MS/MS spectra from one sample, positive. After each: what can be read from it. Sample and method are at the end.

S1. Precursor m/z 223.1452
strong (>30%): 136.076 [C8H10NO+ (C4H9NO lost)] 151.100 [C9H13NO+•] 166.123 [C10H16NO+ from *Oc1cc(C)c(N(C)C)c(C)c1]
medium (5-30%): 137.079 152.103
weak (<5%): 134.073 150.092 [C9H12NO+ (C3H7NO lost)] 167.126 223.145 [precursor]
ID: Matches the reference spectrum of Mexacarbate. Formula C12H18N2O2, ion [M+H]+, structure CNC(=O)Oc1cc(C)c(N(C)C)c(C)c1. Isomers are not excluded. tR 1.4 min.

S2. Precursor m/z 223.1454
strong (>30%): 136.076 [C8H10NO+ (C4H9NO lost)] 151.100 [C9H13NO+•] 166.123 [C10H16NO+ from *Oc1cc(C)c(N(C)C)c(C)c1]
medium (5-30%): 137.079 150.092 [C9H12NO+ (C3H7NO lost)] 152.103
weak (<5%): 108.081 [C7H10N+ (C5H9NO2 lost)] 134.073 223.144 [precursor]
ID: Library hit: Mexacarbate; C12H18N2O2; [M+H]+; CNC(=O)Oc1cc(C)c(N(C)C)c(C)c1. Regioisomers cannot be ruled out by MS2. tR 1.4 min.

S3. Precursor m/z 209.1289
strong (>30%): 122.060 [C7H8NO+ (C4H9NO lost)] 137.084 [C8H11NO+•]
medium (5-30%): 136.076 [C8H10NO+ (C3H7NO lost)] 152.108 [C9H14NO+ from *Oc1ccc(N(C)C)c(C)c1]
weak (<5%): 123.062 138.086
ID: [M+H]+ of Aminocarb (C11H16N2O2); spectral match. CN=C(O)Oc1ccc(N(C)C)c(C)c1. tR 1.4 min.

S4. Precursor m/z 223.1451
strong (>30%): 136.076 [C8H10NO+ (C4H9NO lost)] 151.100 [C9H13NO+•] 166.123 [C10H16NO+ from *Oc1cc(C)c(N(C)C)c(C)c1]
medium (5-30%): 152.103
weak (<5%): 108.081 [C7H10N+ (C5H9NO2 lost)] 134.072 137.079 150.092 [C9H12NO+ (C3H7NO lost)] 167.127 223.144 [precursor]
ID: Neutral formula C12H18N2O2 ([M+H]+); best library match Mexacarbate, SMILES CNC(=O)Oc1cc(C)c(N(C)C)c(C)c1. tR 1.4 min.

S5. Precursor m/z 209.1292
strong (>30%): 122.060 [C7H8NO+ (C4H9NO lost)] 137.083 [C8H11NO+•]
medium (5-30%): 136.076 [C8H10NO+ (C3H7NO lost)] 152.108 [C9H14NO+ from *Oc1ccc(N(C)C)c(C)c1]
weak (<5%): 120.057 123.062 138.086
ID: Putatively Aminocarb (C11H16N2O2, [M+H]+): N(C)=C(O)Oc1ccc(N(C)C)c(C)c1. tR 1.5 min.

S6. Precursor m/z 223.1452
strong (>30%): 136.076 [C8H10NO+ (C4H9NO lost)] 151.100 [C9H13NO+•] 166.123 [C10H16NO+ from *Oc1cc(C)c(N(C)C)c(C)c1]
medium (5-30%): 152.102
weak (<5%): 134.073 137.079 150.092 [C9H12NO+ (C3H7NO lost)] 167.125 223.145 [precursor]
ID: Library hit: Mexacarbate; C12H18N2O2; [M+H]+; c1(C)cc(OC(=O)NC)cc(C)c1N(C)C. tR 1.5 min.

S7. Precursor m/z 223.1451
strong (>30%): 136.076 [C8H10NO+ (C4H9NO lost)] 151.099 [C9H13NO+•] 166.123 [C10H16NO+ from *Oc1cc(C)c(N(C)C)c(C)c1]
medium (5-30%): 137.079 152.103
weak (<5%): 134.072 150.091 [C9H12NO+ (C3H7NO lost)] 167.126 223.145 [precursor]
ID: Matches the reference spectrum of Mexacarbate. Formula C12H18N2O2, ion [M+H]+, structure CNC(=O)Oc1cc(C)c(N(C)C)c(C)c1. tR 1.5 min.

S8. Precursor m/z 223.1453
strong (>30%): 136.076 [C8H10NO+ (C4H9NO lost)] 151.099 [C9H13NO+•] 166.123 [C10H16NO+ from *Oc1cc(C)c(N(C)C)c(C)c1]
medium (5-30%): 152.103
weak (<5%): 134.072 137.078 150.091 [C9H12NO+ (C3H7NO lost)] 223.144 [precursor]
ID: Putatively Mexacarbate (C12H18N2O2, [M+H]+): CNC(=O)Oc1cc(C)c(N(C)C)c(C)c1. tR 1.6 min.

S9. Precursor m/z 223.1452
strong (>30%): 136.076 [C8H10NO+ (C4H9NO lost)] 151.100 [C9H13NO+•] 166.123 [C10H16NO+ from *Oc1cc(C)c(N(C)C)c(C)c1]
medium (5-30%): 152.103
weak (<5%): 134.074 137.079 150.091 [C9H12NO+ (C3H7NO lost)] 167.127 223.146 [precursor]
ID: [M+H]+ of Mexacarbate (C12H18N2O2); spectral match. CNC(=O)Oc1cc(C)c(N(C)C)c(C)c1. tR 1.6 min.

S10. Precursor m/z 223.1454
strong (>30%): 136.076 [C8H10NO+ (C4H9NO lost)] 151.100 [C9H13NO+•] 166.123 [C10H16NO+ from *Oc1cc(C)c(N(C)C)c(C)c1]
medium (5-30%): 152.103
weak (<5%): 134.073 137.080 150.091 [C9H12NO+ (C3H7NO lost)] 223.146 [precursor]
ID: Level 2: Mexacarbate | C12H18N2O2 | [M+H]+ | CNC(=O)Oc1cc(C)c(N(C)C)c(C)c1. tR 1.6 min.

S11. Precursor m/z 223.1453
strong (>30%): 136.076 [C8H10NO+ (C4H9NO lost)] 151.100 [C9H13NO+•] 166.123 [C10H16NO+ from *Oc1cc(C)c(N(C)C)c(C)c1]
medium (5-30%): 137.080 150.092 [C9H12NO+ (C3H7NO lost)] 152.103
weak (<5%): 134.073 167.126 223.145 [precursor]
ID: Putatively Mexacarbate (C12H18N2O2, [M+H]+): CNC(=O)Oc1cc(C)c(N(C)C)c(C)c1. tR 1.6 min.

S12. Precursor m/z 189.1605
strong (>30%): 102.055 [C4H8NO2+ (C5H13N lost)]
medium (5-30%): 74.023 [C2H4NO2+ (C7H17N lost)] 144.102 [C7H14NO2+ (C2H7N lost)] 189.158 [precursor]
weak (<5%): 75.014 86.095 103.057 116.968 136.010 175.140
ID: Ion formula C9H21N2O2+; adduct and structure open. Confidence 1.00. tR 1.7 min.

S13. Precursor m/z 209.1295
strong (>30%): 122.061 [C7H8NO+ (C4H9NO lost)] 137.084 [C8H11NO+•]
medium (5-30%): 136.076 [C8H10NO+ (C3H7NO lost)] 138.087 152.107 [C9H14NO+ from *Oc1ccc(N(C)C)c(C)c1]
weak (<5%): 209.128 [precursor]
ID: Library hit: Aminocarb; C11H16N2O2; [M+H]+; OC(=NC)Oc1ccc(N(C)C)c(C)c1. tR 1.7 min.

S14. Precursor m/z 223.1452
strong (>30%): 136.076 [C8H10NO+ (C4H9NO lost)] 151.100 [C9H13NO+•] 166.123 [C10H16NO+ from *Oc1cc(C)c(N(C)C)c(C)c1]
medium (5-30%): 150.092 [C9H12NO+ (C3H7NO lost)] 152.103
weak (<5%): 134.073 137.079 167.127 223.145 [precursor]
ID: [M+H]+ of Mexacarbate (C12H18N2O2); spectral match. CNC(=O)Oc1cc(C)c(N(C)C)c(C)c1. tR 1.7 min.

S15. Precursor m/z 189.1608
strong (>30%): 102.056 [C4H8NO2+ from *NC(=O)OCCC] 189.161 [precursor]
medium (5-30%): 74.023 [C2H4NO2+ (C7H17N lost)] 86.094 129.103 [C6H13N2O+ from *C(=O)NCCCN(C)C] 144.102 [C7H14NO2+ (C2H7N lost)]
weak (<5%): 103.127 120.043 147.112 163.034
ID: Propamocarb, C9H20N2O2, [M+H]+, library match (level 2). SMILES C(=O)(NCCCN(C)C)OCCC. tR 1.7 min.

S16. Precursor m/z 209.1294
strong (>30%): 122.060 [C7H8NO+ (C4H9NO lost)] 137.084 [C8H11NO+•]
medium (5-30%): 136.076 [C8H10NO+ (C3H7NO lost)] 138.087 152.108
weak (<5%): 120.058 123.063
ID: Putatively Aminocarb (C11H16N2O2, [M+H]+): CN=C(O)Oc1ccc(N(C)C)c(C)c1. tR 1.7 min.

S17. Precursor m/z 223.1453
strong (>30%): 136.076 [C8H10NO+ (C4H9NO lost)] 151.100 [C9H13NO+•] 166.123 [C10H16NO+ from *Oc1cc(C)c(N(C)C)c(C)c1]
medium (5-30%): 152.103
weak (<5%): 108.081 [C7H10N+ (C5H9NO2 lost)] 134.073 137.079 150.091 [C9H12NO+ (C3H7NO lost)] 167.126 223.145 [precursor]
ID: [M+H]+ of Mexacarbate (C12H18N2O2); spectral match. CNC(=O)Oc1cc(C)c(N(C)C)c(C)c1. tR 1.7 min.

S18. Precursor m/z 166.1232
strong (>30%): 136.076 [C8H10NO+ (C2H6 lost)] 151.100 [C9H13NO+•]
medium (5-30%): 93.060 108.081 [C7H10N+ (C3H6O lost)] 137.077 150.091 [C9H12NO+ (CH4 lost)] 166.123 [precursor]
weak (<5%): 84.958 134.075
ID: Ion formula C10H16NO+; adduct and structure open. May be an in-source fragment. Confidence 1.00. tR 1.7 min.

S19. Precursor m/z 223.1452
strong (>30%): 136.076 [C8H10NO+ (C4H9NO lost)] 151.099 [C9H13NO+•] 166.123 [C10H16NO+ from *Oc1cc(C)c(N(C)C)c(C)c1]
medium (5-30%): 150.092 [C9H12NO+ (C3H7NO lost)] 152.103
weak (<5%): 108.081 [C7H10N+ (C5H9NO2 lost)] 134.073 137.079 223.145 [precursor]
ID: Mexacarbate, C12H18N2O2, [M+H]+, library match (level 2). SMILES CNC(=O)Oc1cc(C)c(N(C)C)c(C)c1. tR 1.8 min.

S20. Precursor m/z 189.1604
strong (>30%): 102.055 [C4H8NO2+ (C5H13N lost)] 189.160 [precursor]
medium (5-30%): 74.023 144.102 [C7H14NO2+ (C2H7N lost)]
weak (<5%): 86.095 147.112
ID: Ion formula C9H21N2O2+; adduct and structure open. Confidence 1.00. tR 1.8 min.

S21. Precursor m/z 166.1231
strong (>30%): 136.076 [C8H10NO+ (C2H6 lost)] 151.100 [C9H13NO+•]
medium (5-30%): 108.082 [C7H10N+ (C3H6O lost)] 150.090 166.123 [precursor]
weak (<5%): 91.054 93.057 109.063 134.073 137.078
ID: Ion formula C10H16NO+; adduct and structure open. May be an in-source fragment. Confidence 1.00. tR 1.8 min.

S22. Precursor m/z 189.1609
strong (>30%): 102.055 [C4H8NO2+ (C5H13N lost)] 189.160 [precursor]
medium (5-30%): 74.023 [C2H4NO2+ (C7H17N lost)] 129.102 [C6H13N2O+ (C3H8O lost)] 144.102 [C7H14NO2+ (C2H7N lost)]
weak (<5%): 86.097 103.057 147.114
ID: Ion formula C9H21N2O2+; adduct and structure open. Confidence 1.00. tR 1.8 min.

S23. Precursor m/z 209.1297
strong (>30%): 122.060 [C7H8NO+ (C4H9NO lost)] 137.084 [C8H11NO+•]
medium (5-30%): 136.076 [C8H10NO+ (C3H7NO lost)] 138.088 152.108 [C9H14NO+ from *Oc1ccc(N(C)C)c(C)c1]
weak (<5%): 123.063
ID: Putatively Aminocarb (C11H16N2O2, [M+H]+): CN=C(O)Oc1ccc(N(C)C)c(C)c1. tR 1.8 min.

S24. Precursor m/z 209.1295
strong (>30%): 122.060 [C7H8NO+ (C4H9NO lost)] 137.084 [C8H11NO+•]
medium (5-30%): 136.076 [C8H10NO+ (C3H7NO lost)] 138.087 152.107 [C9H14NO+ from *Oc1ccc(N(C)C)c(C)c1]
weak (<5%): 123.063
ID: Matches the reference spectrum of Aminocarb. Formula C11H16N2O2, ion [M+H]+, structure CN=C(O)Oc1ccc(N(C)C)c(C)c1. tR 1.8 min.

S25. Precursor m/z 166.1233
strong (>30%): 136.076 [C8H10NO+ (C2H6 lost)] 151.100 [C9H13NO+•]
medium (5-30%): 108.082 [C7H10N+ (C3H6O lost)] 150.091 166.123 [precursor]
weak (<5%): 93.058 109.065 134.073 137.081 152.102
ID: Ion formula C10H16NO+; adduct and structure open. May be an in-source fragment. Confidence 1.00. tR 1.8 min.

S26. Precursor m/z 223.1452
strong (>30%): 136.076 [C8H10NO+ (C4H9NO lost)] 151.100 [C9H13NO+•]
medium (5-30%): 137.079 150.092 [C9H12NO+ (C3H7NO lost)] 152.103 166.123 [C10H16NO+ from *Oc1cc(C)c(N(C)C)c(C)c1]
weak (<5%): 108.080 [C7H10N+ (C5H9NO2 lost)] 134.073 223.145 [precursor]
ID: [M+H]+, C12H18N2O2, CNC(=O)Oc1cc(C)c(N(C)C)c(C)c1, Mexacarbate [level 2]. tR 1.8 min.

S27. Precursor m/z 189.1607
strong (>30%): 102.055 [C4H8NO2+ (C5H13N lost)] 189.161 [precursor]
medium (5-30%): 74.024 [C2H4NO2+ (C7H17N lost)] 144.102 [C7H14NO2+ (C2H7N lost)]
weak (<5%): 129.103
ID: Ion formula C9H21N2O2+; adduct and structure open. Confidence 1.00. tR 1.8 min.

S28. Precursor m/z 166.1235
strong (>30%): 136.076 [C8H10NO+ (C2H6 lost)] 151.099 [C9H13NO+•]
medium (5-30%): 93.058 108.080 [C7H10N+ (C3H6O lost)] 150.091 [C9H12NO+ (CH4 lost)] 166.123 [precursor]
weak (<5%): 109.064 134.073 137.080 152.103
ID: Ion formula C10H16NO+; adduct and structure open. May be an in-source fragment. Confidence 1.00. May be an in-source fragment of S26. tR 1.8 min.

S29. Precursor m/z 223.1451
strong (>30%): 136.076 [C8H10NO+ (C4H9NO lost)] 151.100 [C9H13NO+•] 166.123 [C10H16NO+ from *Oc1cc(C)c(N(C)C)c(C)c1]
medium (5-30%): 137.079 150.092 [C9H12NO+ (C3H7NO lost)] 152.103
weak (<5%): 108.081 [C7H10N+ (C5H9NO2 lost)] 134.072 223.145 [precursor]
ID: Level 2: Mexacarbate | C12H18N2O2 | [M+H]+ | CNC(=O)Oc1cc(C)c(N(C)C)c(C)c1. tR 1.9 min.

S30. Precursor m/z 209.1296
strong (>30%): 122.060 [C7H8NO+ (C4H9NO lost)] 137.084 [C8H11NO+•]
medium (5-30%): 136.076 [C8H10NO+ (C3H7NO lost)] 138.087 152.107 [C9H14NO+ from *Oc1ccc(N(C)C)c(C)c1]
weak (<5%): 123.063
ID: [M+H]+, C11H16N2O2, CN=C(O)Oc1ccc(N(C)C)c(C)c1, Aminocarb [level 2]. tR 1.9 min.

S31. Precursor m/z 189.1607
strong (>30%): 74.023 [C2H4NO2+ (C7H17N lost)] 102.055 [C4H8NO2+ (C5H13N lost)]
medium (5-30%): 144.102 [C7H14NO2+ (C2H7N lost)] 189.160 [precursor]
weak (<5%): 86.096
ID: Ion formula C9H21N2O2+; adduct and structure open. Class: Carboxylic acids and derivatives. Confidence 1.00. tR 1.9 min.

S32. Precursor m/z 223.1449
strong (>30%): 136.076 [C8H10NO+ (C4H9NO lost)] 151.100 [C9H13NO+•] 166.123 [C10H16NO+ from *Oc1cc(C)c(N(C)C)c(C)c1]
medium (5-30%): 152.103
weak (<5%): 108.081 [C7H10N+ (C5H9NO2 lost)] 134.073 137.079 150.092 [C9H12NO+ (C3H7NO lost)] 167.127 223.145 [precursor]
ID: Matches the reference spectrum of Mexacarbate. Formula C12H18N2O2, ion [M+H]+, structure O=C(NC)Oc1cc(C)c(N(C)C)c(C)c1. tR 1.9 min.

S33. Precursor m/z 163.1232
strong (>30%): 91.054 [C7H7+ (C3H8N2 lost)] 163.123 [precursor]
medium (5-30%): 109.065 116.968 118.066 [C8H8N+ (C2H7N lost)] 119.061 [C7H7N2+ (C3H8 lost)]
weak (<5%): 92.057 106.064 107.074 138.019
ID: Ion C10H15N2+, likely [M+H]+ of C10H14N2; structure open. Class: Benzene and substituted derivatives. Confidence 0.98. tR 2.1 min.
Chance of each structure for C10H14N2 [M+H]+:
  N,N-dimethyl-N'-(2-methylphenyl)methanimidamide, Cc1ccccc1N=CN(C)C (0.21)
  N,N-dimethyl-N'-(4-methylphenyl)methanimidamide, Cc1ccc(N=CN(C)C)cc1 (0.21)
  N,N-dimethyl-N'-(3-methylphenyl)methanimidamide, Cc1cccc(N=CN(C)C)c1 (0.04)
  not listed (0.54)

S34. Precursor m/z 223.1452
strong (>30%): 136.076 [C8H10NO+ (C4H9NO lost)] 151.100 [C9H13NO+•]
medium (5-30%): 137.079 152.103 166.123 [C10H16NO+ from *Oc1cc(C)c(N(C)C)c(C)c1]
weak (<5%): 108.081 [C7H10N+ (C5H9NO2 lost)] 134.073 150.092 [C9H12NO+ (C3H7NO lost)] 167.126 223.145 [precursor]
ID: Putatively Mexacarbate (C12H18N2O2, [M+H]+): CNC(=O)Oc1cc(C)c(N(C)C)c(C)c1 Stereochemistry is not determined. tR 2.1 min.

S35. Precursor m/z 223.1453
strong (>30%): 136.076 [C8H10NO+ (C4H9NO lost)] 151.100 [C9H13NO+•]
medium (5-30%): 137.079 150.092 [C9H12NO+ (C3H7NO lost)] 152.103 166.123 [C10H16NO+ from *Oc1cc(C)c(N(C)C)c(C)c1]
weak (<5%): 108.081 [C7H10N+ (C5H9NO2 lost)] 134.073 223.146 [precursor]
ID: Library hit: Mexacarbate; C12H18N2O2; [M+H]+; O(C(=O)NC)c1cc(C)c(N(C)C)c(C)c1. tR 2.1 min.

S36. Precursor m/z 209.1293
strong (>30%): 122.060 [C7H8NO+ (C4H9NO lost)] 137.084 [C8H11NO+•]
medium (5-30%): 136.076 [C8H10NO+ (C3H7NO lost)] 138.087 152.107 [C9H14NO+ from *Oc1ccc(N(C)C)c(C)c1]
weak (<5%): 153.113
ID: C11H16N2O2, seen as [M+H]+. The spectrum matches Aminocarb, CN=C(O)Oc1ccc(N(C)C)c(C)c1 (MSI level 2). tR 2.1 min.

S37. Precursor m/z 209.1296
strong (>30%): 122.060 [C7H8NO+ (C4H9NO lost)] 137.084 [C8H11NO+•]
medium (5-30%): 136.075 [C8H10NO+ (C3H7NO lost)] 138.085 152.108 [C9H14NO+ from *Oc1ccc(N(C)C)c(C)c1]
ID: Level 2: Aminocarb | C11H16N2O2 | [M+H]+ | CN=C(O)Oc1ccc(N(C)C)c(C)c1. tR 2.1 min.

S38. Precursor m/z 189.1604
strong (>30%): 102.056 [C4H8NO2+ (C5H13N lost)] 144.102 [C7H14NO2+ (C2H7N lost)] 189.161 [precursor]
medium (5-30%): 74.025 146.993
weak (<5%): 103.061 110.062 131.004 151.016
ID: Ion formula C9H21N2O2+; adduct and structure open. Confidence 1.00. tR 2.1 min.

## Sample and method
Instrument: maXis
Run type: standard
Method: LC-MS/MS, qTOF maXis II HD
Material: pesticide standard mix 9
Dataset: Pesticide standards on the qTOF Maxis II HD in positive and negative ionisation mode. Collected for the EU project 3D-Plant2Cells
MassIVE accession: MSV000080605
